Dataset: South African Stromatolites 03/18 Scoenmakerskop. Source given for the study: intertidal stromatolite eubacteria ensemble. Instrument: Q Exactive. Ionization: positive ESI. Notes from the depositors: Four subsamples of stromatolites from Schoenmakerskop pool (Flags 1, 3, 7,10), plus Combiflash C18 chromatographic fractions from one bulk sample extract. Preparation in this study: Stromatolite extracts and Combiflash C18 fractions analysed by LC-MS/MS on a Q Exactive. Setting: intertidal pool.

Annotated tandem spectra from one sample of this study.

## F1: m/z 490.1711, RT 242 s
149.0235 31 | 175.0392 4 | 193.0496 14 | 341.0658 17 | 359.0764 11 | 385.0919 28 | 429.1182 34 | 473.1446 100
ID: Likely formula C24H24O10 ([M+NH4]+, ion C24H28NO10+).
Possible structures for C24H24O10 [M+NH4]+ (probability): O=C1OCCOCCOC(=O)c2ccc(cc2)C(=O)OCCOCCOC(=O)c2ccc1cc2: 22%; O=C1OCCOCCOC(=O)c2cccc(c2)C(=O)OCCOCCOC(=O)c2cccc1c2: 13%; O=C1OCCOCCOC(=O)c2ccccc2C(=O)OCCOCCOC(=O)c2ccccc21: 5%; other: 60%

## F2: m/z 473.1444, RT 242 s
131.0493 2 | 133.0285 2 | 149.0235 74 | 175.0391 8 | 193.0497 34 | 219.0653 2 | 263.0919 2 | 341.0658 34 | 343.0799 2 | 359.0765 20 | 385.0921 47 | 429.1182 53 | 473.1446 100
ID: Ion formula C24H25O10+; adduct and structure open. Likely class: Carboxylic acids and derivatives.

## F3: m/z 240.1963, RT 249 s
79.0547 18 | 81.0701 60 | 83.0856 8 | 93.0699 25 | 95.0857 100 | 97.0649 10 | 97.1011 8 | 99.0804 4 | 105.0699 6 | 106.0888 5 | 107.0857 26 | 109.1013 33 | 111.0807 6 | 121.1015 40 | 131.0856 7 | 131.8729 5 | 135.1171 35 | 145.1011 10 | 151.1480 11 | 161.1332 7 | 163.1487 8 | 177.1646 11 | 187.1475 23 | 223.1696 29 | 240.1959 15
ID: Ion formula C14H26NO2+; adduct and structure open.

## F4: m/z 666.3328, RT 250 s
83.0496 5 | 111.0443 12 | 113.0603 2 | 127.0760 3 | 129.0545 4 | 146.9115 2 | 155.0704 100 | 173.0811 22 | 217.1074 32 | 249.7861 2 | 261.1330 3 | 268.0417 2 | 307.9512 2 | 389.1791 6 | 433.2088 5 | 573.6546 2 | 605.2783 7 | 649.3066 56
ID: Likely formula C30H48O15 ([M+NH4]+, ion C30H52NO15+). Likely class: Carboxylic acids and derivatives.
Possible structures for C30H48O15 [M+NH4]+ (probability): O=C1CCCCC(=O)OCCOCCOC(=O)CCCCC(=O)OCCOCCOC(=O)CCCCC(=O)OCCOCCO1 (in silico): 21%; other: 79%

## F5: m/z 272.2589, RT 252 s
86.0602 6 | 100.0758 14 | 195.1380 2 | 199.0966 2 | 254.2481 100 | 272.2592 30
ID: Likely formula C16H33NO2 ([M+H]+, ion C16H34NO2+).
Possible structures for C16H33NO2 [M+H]+ (probability): CCCCCCCCCCCCN1CCOC(O)C1 (in silico): 11%; other: 89%

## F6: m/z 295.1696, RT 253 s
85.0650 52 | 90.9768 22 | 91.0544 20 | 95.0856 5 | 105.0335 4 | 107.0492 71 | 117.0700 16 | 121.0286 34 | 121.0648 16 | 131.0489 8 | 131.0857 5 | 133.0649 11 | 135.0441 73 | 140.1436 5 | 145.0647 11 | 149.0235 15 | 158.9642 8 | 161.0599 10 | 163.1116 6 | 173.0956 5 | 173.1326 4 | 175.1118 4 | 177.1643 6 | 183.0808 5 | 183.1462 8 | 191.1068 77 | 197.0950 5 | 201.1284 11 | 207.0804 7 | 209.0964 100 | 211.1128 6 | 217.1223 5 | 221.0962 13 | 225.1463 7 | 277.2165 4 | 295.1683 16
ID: Ion formula C20H23O2+; adduct and structure open.

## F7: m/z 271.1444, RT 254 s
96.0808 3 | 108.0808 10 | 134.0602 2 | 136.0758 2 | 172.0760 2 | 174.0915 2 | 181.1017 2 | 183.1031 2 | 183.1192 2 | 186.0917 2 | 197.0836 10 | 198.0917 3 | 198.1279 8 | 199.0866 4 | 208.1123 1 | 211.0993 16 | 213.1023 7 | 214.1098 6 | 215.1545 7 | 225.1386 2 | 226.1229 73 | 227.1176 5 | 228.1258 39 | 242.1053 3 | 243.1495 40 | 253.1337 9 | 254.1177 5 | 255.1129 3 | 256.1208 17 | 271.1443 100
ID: Likely formula C16H18N2O2 ([M+H]+, ion C16H19N2O2+).

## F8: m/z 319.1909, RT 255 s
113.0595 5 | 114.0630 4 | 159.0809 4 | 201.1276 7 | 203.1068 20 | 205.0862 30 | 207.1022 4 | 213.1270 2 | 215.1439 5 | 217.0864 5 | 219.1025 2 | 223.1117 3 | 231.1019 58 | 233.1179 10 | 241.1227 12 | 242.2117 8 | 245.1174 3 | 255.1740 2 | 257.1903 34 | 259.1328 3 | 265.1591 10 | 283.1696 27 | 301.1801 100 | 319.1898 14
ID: Ion formula C19H27O4+; adduct and structure open.

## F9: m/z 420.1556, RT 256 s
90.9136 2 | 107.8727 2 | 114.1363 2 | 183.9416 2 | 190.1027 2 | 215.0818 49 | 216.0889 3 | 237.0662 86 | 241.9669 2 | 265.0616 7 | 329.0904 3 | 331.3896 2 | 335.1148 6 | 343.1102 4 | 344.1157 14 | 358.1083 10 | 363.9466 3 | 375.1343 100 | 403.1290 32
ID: Best ion formula, uncertain: C23H22N3O5+.

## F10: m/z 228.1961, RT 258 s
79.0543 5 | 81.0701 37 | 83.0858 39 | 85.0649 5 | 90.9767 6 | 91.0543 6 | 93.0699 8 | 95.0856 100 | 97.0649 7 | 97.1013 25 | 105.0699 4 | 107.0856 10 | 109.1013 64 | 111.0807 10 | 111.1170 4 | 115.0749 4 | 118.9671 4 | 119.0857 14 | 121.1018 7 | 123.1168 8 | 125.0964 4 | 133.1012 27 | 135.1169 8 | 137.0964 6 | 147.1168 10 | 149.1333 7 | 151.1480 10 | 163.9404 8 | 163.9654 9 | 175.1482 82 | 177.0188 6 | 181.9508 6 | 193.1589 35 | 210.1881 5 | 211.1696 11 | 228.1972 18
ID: Ion formula C13H26NO2+; adduct and structure open.

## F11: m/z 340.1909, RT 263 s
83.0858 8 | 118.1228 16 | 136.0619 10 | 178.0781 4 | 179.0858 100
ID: Ion formula C21H26NO3+; adduct and structure open.

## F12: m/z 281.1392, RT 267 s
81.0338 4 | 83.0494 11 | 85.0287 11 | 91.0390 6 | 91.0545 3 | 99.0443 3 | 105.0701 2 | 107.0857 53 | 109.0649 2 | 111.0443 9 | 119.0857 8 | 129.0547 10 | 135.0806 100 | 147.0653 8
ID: Ion formula C15H21O5+; adduct and structure open.
Possible structures for C15H22O6 [M+H-H2O]+ (probability): Cc1ccc(C2OC(CO)C(O)C(C(O)CO)O2)cc1C: 9%; Cc1ccc(C2OCC(O)C(C(O)C(O)CO)O2)c(C)c1: 5%; other: 86%

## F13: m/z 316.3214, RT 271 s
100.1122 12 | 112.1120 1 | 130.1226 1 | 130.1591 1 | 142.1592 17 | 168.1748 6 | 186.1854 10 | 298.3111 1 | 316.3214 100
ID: Likely formula C19H41NO2 ([M+H]+, ion C19H42NO2+).
Possible structures for C19H41NO2 [M+H]+ (probability): 1-(dibutylamino)-3-octoxypropan-2-ol, CCCCCCCCOCC(O)CN(CCCC)CCCC: 41%; other: 59%

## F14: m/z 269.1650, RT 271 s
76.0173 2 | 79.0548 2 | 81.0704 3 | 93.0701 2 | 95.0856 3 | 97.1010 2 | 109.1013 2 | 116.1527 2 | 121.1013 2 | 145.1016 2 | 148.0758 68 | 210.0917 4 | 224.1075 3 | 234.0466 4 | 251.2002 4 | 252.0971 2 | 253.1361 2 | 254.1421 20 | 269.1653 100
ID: Putatively Michler`s ketone (C17H20N2O, [M+H]+): CN(C)c1ccc(C(=O)c2ccc(N(C)C)cc2)cc1

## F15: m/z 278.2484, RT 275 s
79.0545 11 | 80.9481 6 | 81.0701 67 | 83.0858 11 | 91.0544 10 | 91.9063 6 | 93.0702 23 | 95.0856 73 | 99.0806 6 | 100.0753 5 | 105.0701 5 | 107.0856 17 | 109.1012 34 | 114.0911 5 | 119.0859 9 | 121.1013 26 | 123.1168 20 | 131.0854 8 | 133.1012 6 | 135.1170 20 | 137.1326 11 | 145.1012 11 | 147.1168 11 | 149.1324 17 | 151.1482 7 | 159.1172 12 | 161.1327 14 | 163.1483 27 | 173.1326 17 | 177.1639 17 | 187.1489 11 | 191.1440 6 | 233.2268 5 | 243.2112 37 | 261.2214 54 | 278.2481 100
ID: Ion formula C18H32NO+; adduct and structure open.

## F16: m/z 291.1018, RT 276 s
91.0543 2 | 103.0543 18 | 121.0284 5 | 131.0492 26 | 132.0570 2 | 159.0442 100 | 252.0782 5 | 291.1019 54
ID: Ion formula C19H15O3+; adduct and structure open.

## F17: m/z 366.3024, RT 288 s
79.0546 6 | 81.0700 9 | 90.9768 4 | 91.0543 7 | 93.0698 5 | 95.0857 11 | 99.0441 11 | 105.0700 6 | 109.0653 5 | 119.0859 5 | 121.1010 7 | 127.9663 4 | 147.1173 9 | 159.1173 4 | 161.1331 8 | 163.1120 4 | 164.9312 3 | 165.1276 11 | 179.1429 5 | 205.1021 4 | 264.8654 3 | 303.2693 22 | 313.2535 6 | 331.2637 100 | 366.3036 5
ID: Ion formula C22H40NO3+; adduct and structure open.

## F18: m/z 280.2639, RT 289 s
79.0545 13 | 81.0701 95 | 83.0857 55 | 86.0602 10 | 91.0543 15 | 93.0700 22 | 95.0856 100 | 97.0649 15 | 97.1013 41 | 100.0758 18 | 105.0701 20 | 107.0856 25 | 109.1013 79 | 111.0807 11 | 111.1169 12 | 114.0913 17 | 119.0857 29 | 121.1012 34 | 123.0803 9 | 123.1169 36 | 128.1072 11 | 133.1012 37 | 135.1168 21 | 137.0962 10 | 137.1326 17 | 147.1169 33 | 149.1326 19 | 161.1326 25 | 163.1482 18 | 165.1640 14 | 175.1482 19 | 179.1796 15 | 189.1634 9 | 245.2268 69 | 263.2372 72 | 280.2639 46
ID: Ion formula C18H34NO+; adduct and structure open.
